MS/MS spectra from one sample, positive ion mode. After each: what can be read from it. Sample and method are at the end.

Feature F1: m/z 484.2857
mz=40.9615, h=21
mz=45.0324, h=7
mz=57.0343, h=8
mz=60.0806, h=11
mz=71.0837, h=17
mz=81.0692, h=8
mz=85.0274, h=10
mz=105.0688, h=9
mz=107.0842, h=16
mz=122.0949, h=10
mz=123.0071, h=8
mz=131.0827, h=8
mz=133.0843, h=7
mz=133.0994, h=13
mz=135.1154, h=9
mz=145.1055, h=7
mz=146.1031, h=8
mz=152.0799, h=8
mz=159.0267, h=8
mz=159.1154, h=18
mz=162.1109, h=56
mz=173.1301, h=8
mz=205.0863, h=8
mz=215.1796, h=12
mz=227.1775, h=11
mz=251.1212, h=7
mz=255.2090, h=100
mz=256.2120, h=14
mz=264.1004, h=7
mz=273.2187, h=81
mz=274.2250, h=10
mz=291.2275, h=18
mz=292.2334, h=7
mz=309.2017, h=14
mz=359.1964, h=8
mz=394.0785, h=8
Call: Composition C25H42NO8+; not identified further. It comes off at 10.7 min. Collision energy 20.
Fragment ions: 45.0324 C2H5O+; 81.0692 C6H9+; 85.0274 C4H5O2+; 105.0688 C8H9+; 107.0842 C8H11+; 133.0843 C6H13O3+; 133.0994 C10H13+; 135.1154 C10H15+; 159.0267 C6H7O5+; 159.1154 C12H15+; 162.1109 C7H16NO3+; 227.1775 C17H23+; 255.2090 C19H27+; 264.1004 C17H14NO2+; 273.2187 C19H29O+

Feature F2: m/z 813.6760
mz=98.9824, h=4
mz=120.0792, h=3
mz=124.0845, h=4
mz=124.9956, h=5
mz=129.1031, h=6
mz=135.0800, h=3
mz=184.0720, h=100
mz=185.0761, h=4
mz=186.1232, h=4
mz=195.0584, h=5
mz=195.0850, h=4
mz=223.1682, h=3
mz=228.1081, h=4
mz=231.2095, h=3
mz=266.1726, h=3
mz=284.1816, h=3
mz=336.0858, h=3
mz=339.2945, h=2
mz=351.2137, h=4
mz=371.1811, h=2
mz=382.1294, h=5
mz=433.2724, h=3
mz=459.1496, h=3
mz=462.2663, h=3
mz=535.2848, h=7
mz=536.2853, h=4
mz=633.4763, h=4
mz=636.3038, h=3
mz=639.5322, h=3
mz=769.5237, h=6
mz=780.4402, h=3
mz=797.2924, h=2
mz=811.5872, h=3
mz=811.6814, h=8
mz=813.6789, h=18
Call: [M+H]+ of SM 42:2;O2, C47H93N2O6P (rule-based lipid annotation). Only the total of carbons and double bonds is known. It comes off at 10.5 min. Collision energy 20.
Fragment ions: 184.0720 C5H15NO4P+; 813.6789 precursor

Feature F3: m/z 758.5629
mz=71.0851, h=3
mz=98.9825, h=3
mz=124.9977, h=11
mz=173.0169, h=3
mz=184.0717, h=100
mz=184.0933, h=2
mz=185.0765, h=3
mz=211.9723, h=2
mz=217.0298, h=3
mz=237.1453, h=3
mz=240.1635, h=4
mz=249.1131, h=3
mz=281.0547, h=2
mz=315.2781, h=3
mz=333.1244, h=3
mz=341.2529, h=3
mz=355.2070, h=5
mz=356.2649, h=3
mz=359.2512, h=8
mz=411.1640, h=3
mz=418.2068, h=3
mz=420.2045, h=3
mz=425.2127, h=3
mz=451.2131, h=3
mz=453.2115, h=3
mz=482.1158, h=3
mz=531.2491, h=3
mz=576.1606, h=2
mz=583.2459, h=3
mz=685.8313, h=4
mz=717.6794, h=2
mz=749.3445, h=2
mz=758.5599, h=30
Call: [M+H]+ of PC 34:2, C42H80NO8P (rule-based lipid annotation). Only the total of carbons and double bonds is known. It comes off at 10.5 min. Collision energy 20.
Fragment ions: 184.0717 C5H15NO4P+; 758.5599 precursor

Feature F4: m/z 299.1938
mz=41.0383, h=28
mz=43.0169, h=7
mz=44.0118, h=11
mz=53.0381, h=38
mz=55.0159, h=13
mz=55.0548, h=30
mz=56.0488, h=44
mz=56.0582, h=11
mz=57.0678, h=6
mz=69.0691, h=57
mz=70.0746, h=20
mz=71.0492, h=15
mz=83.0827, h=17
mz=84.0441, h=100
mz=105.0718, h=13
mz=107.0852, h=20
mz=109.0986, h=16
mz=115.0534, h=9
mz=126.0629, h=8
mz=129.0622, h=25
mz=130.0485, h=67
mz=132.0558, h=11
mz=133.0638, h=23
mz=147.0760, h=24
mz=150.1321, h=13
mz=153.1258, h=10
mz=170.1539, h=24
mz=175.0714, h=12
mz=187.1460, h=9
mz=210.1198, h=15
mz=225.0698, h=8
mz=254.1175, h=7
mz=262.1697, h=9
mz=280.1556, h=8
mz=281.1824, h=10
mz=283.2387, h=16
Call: Composition C15H27N2O4+; not identified further. It comes off at 10.6 min. Collision energy 20.
Fragment ions: 41.0383 C3H5+; 43.0169 C2H3O+; 44.0118 CH2NO+; 53.0381 C4H5+; 56.0488 C3H6N+; 69.0691 C5H9+; 71.0492 C4H7O+; 84.0441 C4H6NO+; 107.0852 C8H11+ (loss of C7H16N2O4); 115.0534 C9H7+ (loss of C6H20N2O4); 130.0485 C5H8NO3+ (loss of C10H19NO); 133.0638 C9H9O+ (loss of C6H18N2O3); 147.0760 C5H11N2O3+ (loss of C10H16O); 153.1258 C10H17O+ (loss of C5H10N2O3); 187.1460 C14H19+ (loss of CH8N2O4)

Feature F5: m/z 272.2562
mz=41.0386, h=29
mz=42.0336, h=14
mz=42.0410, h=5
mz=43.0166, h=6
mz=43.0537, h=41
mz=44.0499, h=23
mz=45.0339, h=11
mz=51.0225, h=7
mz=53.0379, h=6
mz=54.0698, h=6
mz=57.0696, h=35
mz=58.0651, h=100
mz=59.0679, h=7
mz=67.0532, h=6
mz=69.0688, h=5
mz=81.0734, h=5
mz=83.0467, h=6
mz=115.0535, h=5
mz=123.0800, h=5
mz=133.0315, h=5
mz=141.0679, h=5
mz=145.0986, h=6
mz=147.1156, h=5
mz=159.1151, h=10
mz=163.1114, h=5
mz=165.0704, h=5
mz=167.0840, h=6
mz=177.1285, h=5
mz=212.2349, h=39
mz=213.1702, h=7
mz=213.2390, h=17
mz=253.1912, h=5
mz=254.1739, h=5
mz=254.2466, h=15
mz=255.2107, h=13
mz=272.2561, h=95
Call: Composition C16H34NO2+; not identified further. It comes off at 10.5 min. Collision energy 20.
Chance of each structure for C16H33NO2 [M+H]+: 14% 2-(Dodecyldimethylammonio)acetate, CCCCCCCCCCCC[N+](C)(C)CC(=O)[O-]; 86% something else
Fragment ions: 41.0386 C3H5+; 42.0336 C2H4N+; 43.0166 C2H3O+; 43.0537 C3H7+; 44.0499 C2H6N+; 45.0339 C2H5O+; 51.0225 C4H3+; 53.0379 C4H5+; 57.0696 C4H9+; 58.0651 C3H8N+; 67.0532 C5H7+; 69.0688 C5H9+; 123.0800 C8H11O+ (loss of C8H23NO); 147.1156 C11H15+ (loss of C5H19NO2); 212.2349 C14H30N+ (loss of C2H4O2); 254.2466 C16H32NO+ (loss of H2O); 272.2561 precursor

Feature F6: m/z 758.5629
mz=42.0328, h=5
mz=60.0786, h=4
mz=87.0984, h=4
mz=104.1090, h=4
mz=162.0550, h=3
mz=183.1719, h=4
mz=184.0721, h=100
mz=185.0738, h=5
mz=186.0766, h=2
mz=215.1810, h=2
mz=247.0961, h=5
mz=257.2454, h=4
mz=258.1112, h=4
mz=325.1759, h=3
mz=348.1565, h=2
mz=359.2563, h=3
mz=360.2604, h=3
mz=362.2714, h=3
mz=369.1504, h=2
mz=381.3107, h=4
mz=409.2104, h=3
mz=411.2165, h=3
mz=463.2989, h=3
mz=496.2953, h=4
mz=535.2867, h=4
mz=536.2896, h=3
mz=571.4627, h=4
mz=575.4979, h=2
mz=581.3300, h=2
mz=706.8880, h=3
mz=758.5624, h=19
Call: phosphatidylcholine; PC 34:2; C42H80NO8P; [M+H]+. It comes off at 10.5 min. Collision energy 20.
Fragment ions: 42.0328 C2H4N+; 184.0721 C5H15NO4P+; 758.5624 precursor

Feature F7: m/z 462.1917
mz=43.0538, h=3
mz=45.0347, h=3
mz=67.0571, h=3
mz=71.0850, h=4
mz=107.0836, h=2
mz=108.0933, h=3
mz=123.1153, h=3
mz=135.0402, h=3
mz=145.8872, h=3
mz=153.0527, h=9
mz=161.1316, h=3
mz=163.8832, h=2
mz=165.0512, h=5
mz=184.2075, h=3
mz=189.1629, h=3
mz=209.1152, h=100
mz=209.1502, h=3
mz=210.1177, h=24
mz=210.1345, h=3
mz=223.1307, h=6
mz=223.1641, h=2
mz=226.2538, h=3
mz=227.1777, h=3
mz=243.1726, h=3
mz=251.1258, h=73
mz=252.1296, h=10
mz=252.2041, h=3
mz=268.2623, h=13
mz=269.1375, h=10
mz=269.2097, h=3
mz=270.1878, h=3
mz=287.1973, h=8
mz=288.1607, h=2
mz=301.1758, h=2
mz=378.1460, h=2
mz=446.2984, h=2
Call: Likely formula C20H28O11 ([M+NH4]+, ion C20H32NO11+). It comes off at 10.7 min. Collision energy 20.
Fragment ions: 153.0527 C8H9O3+; 209.1152 C12H17O3+; 223.1307 C13H19O3+; 251.1258 C14H19O4+

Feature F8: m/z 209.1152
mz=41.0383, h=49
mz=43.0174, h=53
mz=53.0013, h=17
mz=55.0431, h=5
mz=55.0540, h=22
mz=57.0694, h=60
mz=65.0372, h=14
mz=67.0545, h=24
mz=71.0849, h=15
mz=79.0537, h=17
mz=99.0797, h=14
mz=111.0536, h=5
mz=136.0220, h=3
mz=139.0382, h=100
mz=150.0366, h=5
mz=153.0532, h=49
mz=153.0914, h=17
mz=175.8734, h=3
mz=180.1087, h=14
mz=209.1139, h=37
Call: Tentative composition C12H17O3+. It comes off at 10.6 min. Collision energy 20.
Fragment ions: 41.0383 C3H5+ (loss of C9H12O3); 43.0174 C2H3O+ (loss of C10H14O2); 53.0013 C3HO+ (loss of C9H16O2); 55.0540 C4H7+ (loss of C8H10O3); 57.0694 C4H9+ (loss of C8H8O3); 65.0372 C5H5+ (loss of C7H12O3); 67.0545 C5H7+ (loss of C7H10O3); 71.0849 C5H11+ (loss of C7H6O3); 79.0537 C6H7+ (loss of C6H10O3); 99.0797 C6H11O+ (loss of C6H6O2); 139.0382 C7H7O3+ (loss of C5H10); 153.0532 C8H9O3+ (loss of C4H8); 209.1139 precursor

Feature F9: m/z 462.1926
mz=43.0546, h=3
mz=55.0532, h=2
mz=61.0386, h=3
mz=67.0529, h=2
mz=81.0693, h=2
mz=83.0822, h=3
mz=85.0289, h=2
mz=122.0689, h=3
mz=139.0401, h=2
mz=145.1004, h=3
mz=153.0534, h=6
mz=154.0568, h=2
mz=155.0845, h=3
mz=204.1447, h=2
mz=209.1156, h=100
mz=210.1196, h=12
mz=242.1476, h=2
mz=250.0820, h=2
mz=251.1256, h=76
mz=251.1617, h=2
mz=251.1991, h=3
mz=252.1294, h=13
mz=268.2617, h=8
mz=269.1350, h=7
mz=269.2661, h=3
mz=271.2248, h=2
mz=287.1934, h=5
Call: Likely formula C20H28O11 ([M+NH4]+, ion C20H32NO11+). It comes off at 10.7 min. Collision energy 20.
Fragment ions: 153.0534 C8H9O3+; 209.1156 C12H17O3+; 251.1256 C14H19O4+

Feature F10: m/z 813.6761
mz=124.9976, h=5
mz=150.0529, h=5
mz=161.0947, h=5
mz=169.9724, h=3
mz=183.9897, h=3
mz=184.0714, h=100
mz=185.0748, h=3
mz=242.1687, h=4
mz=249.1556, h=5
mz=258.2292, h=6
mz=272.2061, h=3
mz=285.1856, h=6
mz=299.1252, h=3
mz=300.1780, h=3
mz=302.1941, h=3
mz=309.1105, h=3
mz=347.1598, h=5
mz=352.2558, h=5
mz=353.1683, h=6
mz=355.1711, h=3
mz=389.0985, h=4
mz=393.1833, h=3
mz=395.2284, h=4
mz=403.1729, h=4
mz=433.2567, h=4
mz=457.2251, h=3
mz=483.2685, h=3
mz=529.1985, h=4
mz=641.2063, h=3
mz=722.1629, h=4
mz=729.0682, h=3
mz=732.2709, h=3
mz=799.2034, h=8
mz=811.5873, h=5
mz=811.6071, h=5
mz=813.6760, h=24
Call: Fragments are those of a sphingomyelin. Mass fits SM 42:2;O2, C47H93N2O6P, as [M+H]+. Only the total of carbons and double bonds is known. It comes off at 10.5 min. Collision energy 20.
Fragment ions: 124.9976 C4HN2O3+; 161.0947 C11H13O+; 184.0714 C5H15NO4P+; 347.1598 C16H28O6P+; 813.6760 precursor

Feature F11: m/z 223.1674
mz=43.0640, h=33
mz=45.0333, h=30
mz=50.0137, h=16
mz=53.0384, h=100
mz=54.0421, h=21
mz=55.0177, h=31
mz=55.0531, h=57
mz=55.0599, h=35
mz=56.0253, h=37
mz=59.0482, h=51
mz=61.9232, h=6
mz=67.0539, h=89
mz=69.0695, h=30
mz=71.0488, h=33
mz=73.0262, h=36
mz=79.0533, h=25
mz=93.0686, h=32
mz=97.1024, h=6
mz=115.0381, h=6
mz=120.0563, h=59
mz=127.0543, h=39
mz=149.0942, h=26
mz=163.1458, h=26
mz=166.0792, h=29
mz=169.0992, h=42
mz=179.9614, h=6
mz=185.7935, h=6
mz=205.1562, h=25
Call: Composition C14H23O2+; not identified further. It comes off at 10.5 min. Collision energy 20.
Fragment ions: 45.0333 C2H5O+ (loss of C12H18O); 53.0384 C4H5+ (loss of C10H18O2); 55.0177 C3H3O+ (loss of C11H20O); 55.0531 C4H7+ (loss of C10H16O2); 59.0482 C3H7O+ (loss of C11H16O); 67.0539 C5H7+ (loss of C9H16O2); 69.0695 C5H9+ (loss of C9H14O2); 71.0488 C4H7O+ (loss of C10H16O); 79.0533 C6H7+ (loss of C8H16O2); 93.0686 C7H9+ (loss of C7H14O2); 120.0563 C8H8O+•; 149.0942 C10H13O+ (loss of C4H10O)

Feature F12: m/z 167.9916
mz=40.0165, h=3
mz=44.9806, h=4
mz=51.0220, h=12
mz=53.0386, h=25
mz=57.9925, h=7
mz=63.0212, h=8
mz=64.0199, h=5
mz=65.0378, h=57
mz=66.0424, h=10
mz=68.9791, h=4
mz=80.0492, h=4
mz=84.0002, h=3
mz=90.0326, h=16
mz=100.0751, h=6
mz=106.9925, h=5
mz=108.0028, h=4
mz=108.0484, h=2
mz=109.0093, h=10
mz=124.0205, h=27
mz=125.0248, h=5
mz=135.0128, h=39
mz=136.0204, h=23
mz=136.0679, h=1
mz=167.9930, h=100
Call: Composition C7H6NS2+; not identified further. May be an in-source fragment. It comes off at 10.7 min. Collision energy 20.
Fragment ions: 51.0220 C4H3+ (loss of C3H3NS2); 65.0378 C5H5+ (loss of C2HNS2); 68.9791 C3HS+ (loss of C4H5NS); 90.0326 C6H4N+ (loss of CH2S2); 109.0093 C6H5S+ (loss of CHNS); 124.0205 C6H6NS+ (loss of CS); 135.0128 C7H5NS+•; 136.0204 C7H6NS+ (loss of S); 167.9930 precursor

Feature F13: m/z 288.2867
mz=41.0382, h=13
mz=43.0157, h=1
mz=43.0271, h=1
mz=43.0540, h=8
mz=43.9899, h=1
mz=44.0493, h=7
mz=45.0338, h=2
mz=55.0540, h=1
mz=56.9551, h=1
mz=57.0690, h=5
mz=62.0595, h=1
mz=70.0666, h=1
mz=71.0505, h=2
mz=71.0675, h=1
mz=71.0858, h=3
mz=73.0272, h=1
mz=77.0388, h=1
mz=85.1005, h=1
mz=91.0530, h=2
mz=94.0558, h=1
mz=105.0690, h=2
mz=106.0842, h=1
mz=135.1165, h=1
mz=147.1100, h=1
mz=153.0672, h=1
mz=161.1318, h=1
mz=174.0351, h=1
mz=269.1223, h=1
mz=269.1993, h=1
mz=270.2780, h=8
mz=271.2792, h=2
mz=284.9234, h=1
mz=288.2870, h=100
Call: Composition C17H38NO2+; not identified further. It comes off at 10.6 min. Collision energy 20.
Chance of each structure for C17H34O2 [M+NH4]+: 12% FA 17:0, CCCCCCCCCCCCCCCCC(=O)O; 88% something else
Fragment ions: 41.0382 C3H5+; 43.0540 C3H7+; 44.0493 C2H6N+; 45.0338 C2H5O+; 55.0540 C4H7+; 57.0690 C4H9+; 62.0595 C2H8NO+; 71.0858 C5H11+; 73.0272 C3H5O2+; 85.1005 C6H13+; 135.1165 C10H15+ (loss of C7H23NO2); 270.2780 C17H36NO+ (loss of H2O); 288.2870 precursor

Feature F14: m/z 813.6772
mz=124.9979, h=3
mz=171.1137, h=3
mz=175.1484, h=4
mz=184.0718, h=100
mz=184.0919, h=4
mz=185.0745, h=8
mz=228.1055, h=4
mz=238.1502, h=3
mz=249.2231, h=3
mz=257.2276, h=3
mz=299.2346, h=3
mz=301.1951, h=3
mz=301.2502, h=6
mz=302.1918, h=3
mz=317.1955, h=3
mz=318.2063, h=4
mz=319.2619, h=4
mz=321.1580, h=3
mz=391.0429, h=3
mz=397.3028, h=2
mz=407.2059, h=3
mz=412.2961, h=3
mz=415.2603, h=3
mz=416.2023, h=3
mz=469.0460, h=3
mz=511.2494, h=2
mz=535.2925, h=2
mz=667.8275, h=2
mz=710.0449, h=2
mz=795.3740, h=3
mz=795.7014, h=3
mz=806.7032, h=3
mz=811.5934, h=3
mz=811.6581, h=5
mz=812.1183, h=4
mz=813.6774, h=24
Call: sphingomyelin; SM 42:2;O2; C47H93N2O6P; [M+H]+. It comes off at 10.5 min. Collision energy 20.
Fragment ions: 184.0718 C5H15NO4P+; 301.2502 C21H33O+; 813.6774 precursor

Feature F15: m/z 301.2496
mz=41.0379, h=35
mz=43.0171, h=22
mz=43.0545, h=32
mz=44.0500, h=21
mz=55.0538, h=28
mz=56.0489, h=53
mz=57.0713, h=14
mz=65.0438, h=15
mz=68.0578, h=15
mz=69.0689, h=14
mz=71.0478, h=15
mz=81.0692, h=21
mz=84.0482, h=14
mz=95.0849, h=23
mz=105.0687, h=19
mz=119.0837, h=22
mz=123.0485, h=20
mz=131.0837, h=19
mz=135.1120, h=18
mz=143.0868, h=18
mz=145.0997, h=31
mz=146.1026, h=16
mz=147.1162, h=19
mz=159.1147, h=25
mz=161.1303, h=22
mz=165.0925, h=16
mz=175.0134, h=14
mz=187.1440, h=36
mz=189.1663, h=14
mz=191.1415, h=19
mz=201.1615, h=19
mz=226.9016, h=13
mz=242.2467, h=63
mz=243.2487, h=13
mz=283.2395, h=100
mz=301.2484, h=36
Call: Composition C21H33O+; not identified further. It comes off at 10.5 min. Collision energy 20.
Chance of each structure: 9% Allylestrenol, C=CCC1(O)CCC2C3CCC4=CCCCC4C3CCC21C as [M+H]+; 5% C=C1CC2C3CCC4=CCCCC4C3CCC2(C)C1(O)CC as [M+H]+; 5% 3alpha-hydroxy-5alpha-pregnan-20-one, CC(=O)C1CCC2C3CCC4CC(O)CCC4(C)C3CCC12C as [M+H-H2O]+; 81% something else
Fragment ions: 41.0379 C3H5+; 43.0171 C2H3O+; 43.0545 C3H7+; 55.0538 C4H7+; 69.0689 C5H9+; 71.0478 C4H7O+; 81.0692 C6H9+; 95.0849 C7H11+; 105.0687 C8H9+ (loss of C13H24O); 119.0837 C9H11+ (loss of C12H22O); 131.0837 C10H11+ (loss of C11H22O); 145.0997 C11H13+ (loss of C10H20O); 147.1162 C11H15+ (loss of C10H18O); 159.1147 C12H15+ (loss of C9H18O); 191.1415 C13H19O+ (loss of C8H14); 201.1615 C15H21+ (loss of C6H12O); 283.2395 C21H31+ (loss of H2O); 301.2484 precursor

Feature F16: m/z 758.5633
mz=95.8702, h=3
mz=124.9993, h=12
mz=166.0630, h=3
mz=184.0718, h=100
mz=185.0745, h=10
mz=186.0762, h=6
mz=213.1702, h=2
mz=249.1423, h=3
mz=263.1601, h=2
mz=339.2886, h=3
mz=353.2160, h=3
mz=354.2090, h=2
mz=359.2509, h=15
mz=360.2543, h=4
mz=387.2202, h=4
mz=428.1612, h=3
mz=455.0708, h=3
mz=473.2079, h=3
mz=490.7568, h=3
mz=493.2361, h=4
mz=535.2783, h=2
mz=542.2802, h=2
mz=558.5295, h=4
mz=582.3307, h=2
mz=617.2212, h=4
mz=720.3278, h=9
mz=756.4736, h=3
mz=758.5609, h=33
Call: [M+H]+ of PC 34:2, C42H80NO8P (rule-based lipid annotation). Only the total of carbons and double bonds is known. It comes off at 10.5 min. Collision energy 20.
Fragment ions: 124.9993 C2H6O4P+; 184.0718 C5H15NO4P+; 758.5609 precursor

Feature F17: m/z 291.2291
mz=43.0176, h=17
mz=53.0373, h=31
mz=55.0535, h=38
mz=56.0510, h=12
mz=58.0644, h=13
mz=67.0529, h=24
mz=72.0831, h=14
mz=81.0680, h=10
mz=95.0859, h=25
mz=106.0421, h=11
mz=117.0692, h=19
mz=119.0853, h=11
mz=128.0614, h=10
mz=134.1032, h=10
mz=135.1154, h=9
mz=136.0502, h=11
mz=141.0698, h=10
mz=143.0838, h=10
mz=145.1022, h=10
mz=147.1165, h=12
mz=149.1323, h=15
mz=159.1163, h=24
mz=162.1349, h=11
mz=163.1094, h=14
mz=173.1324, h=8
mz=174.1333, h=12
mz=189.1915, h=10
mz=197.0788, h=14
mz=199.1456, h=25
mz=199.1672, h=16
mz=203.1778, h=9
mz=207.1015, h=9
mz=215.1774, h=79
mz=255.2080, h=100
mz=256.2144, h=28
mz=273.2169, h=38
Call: Composition C19H31O2+; not identified further. It comes off at 10.7 min. Collision energy 20.
Chance of each structure for C19H30O2 [M+H]+: 24% androst-5-en-3beta,17beta-diol, CC12CCC(O)CC1=CCC1C2CCC2(C)C(O)CCC12; 7% Androsterone, CC12CCC3C(CCC4CC(O)CCC43C)C1CCC2=O; 6% 3-Hydroxyandrostan-16-one, CC12CCC3C(CCC4CC(O)CCC43C)C1CC(=O)C2; 63% something else
Fragment ions: 43.0176 C2H3O+; 53.0373 C4H5+; 55.0535 C4H7+; 67.0529 C5H7+; 117.0692 C9H9+ (loss of C10H22O2); 119.0853 C9H11+ (loss of C10H20O2); 128.0614 C10H8+•; 135.1154 C10H15+ (loss of C9H16O2); 136.0502 C8H8O2+•; 141.0698 C11H9+ (loss of C8H22O2); 143.0838 C11H11+ (loss of C8H20O2); 147.1165 C11H15+ (loss of C8H16O2); 149.1323 C11H17+ (loss of C8H14O2); 159.1163 C12H15+ (loss of C7H16O2); 199.1672 C12H23O2+ (loss of C7H8); 203.1778 C15H23+ (loss of C4H8O2); 215.1774 C16H23+ (loss of C3H8O2); 255.2080 C19H27+ (loss of 2 H2O)

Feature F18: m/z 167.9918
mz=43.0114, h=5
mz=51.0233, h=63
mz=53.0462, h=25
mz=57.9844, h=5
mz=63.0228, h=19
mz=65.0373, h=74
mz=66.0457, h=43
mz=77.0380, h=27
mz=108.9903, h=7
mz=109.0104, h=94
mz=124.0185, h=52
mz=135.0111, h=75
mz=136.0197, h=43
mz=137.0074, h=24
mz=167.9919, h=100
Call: Composition C7H6NS2+; not identified further. May be an in-source fragment. It comes off at 10.6 min. Collision energy 20.
Fragment ions: 51.0233 C4H3+ (loss of C3H3NS2); 63.0228 C5H3+ (loss of C2H3NS2); 65.0373 C5H5+ (loss of C2HNS2); 77.0380 C6H5+ (loss of CHNS2); 109.0104 C6H5S+ (loss of CHNS); 136.0197 C7H6NS+ (loss of S); 167.9919 precursor

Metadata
Species: Homo sapiens
MS platform: Bruker TIMS tof MS
Sample metadata: material: urine; extract: FASP residue (concentrate); chromatography: Reversed phase; Bruker Intensity Solo 1.8 C18-2 (2.1 × 100 mm 1.8 μm 90 Å)
Title: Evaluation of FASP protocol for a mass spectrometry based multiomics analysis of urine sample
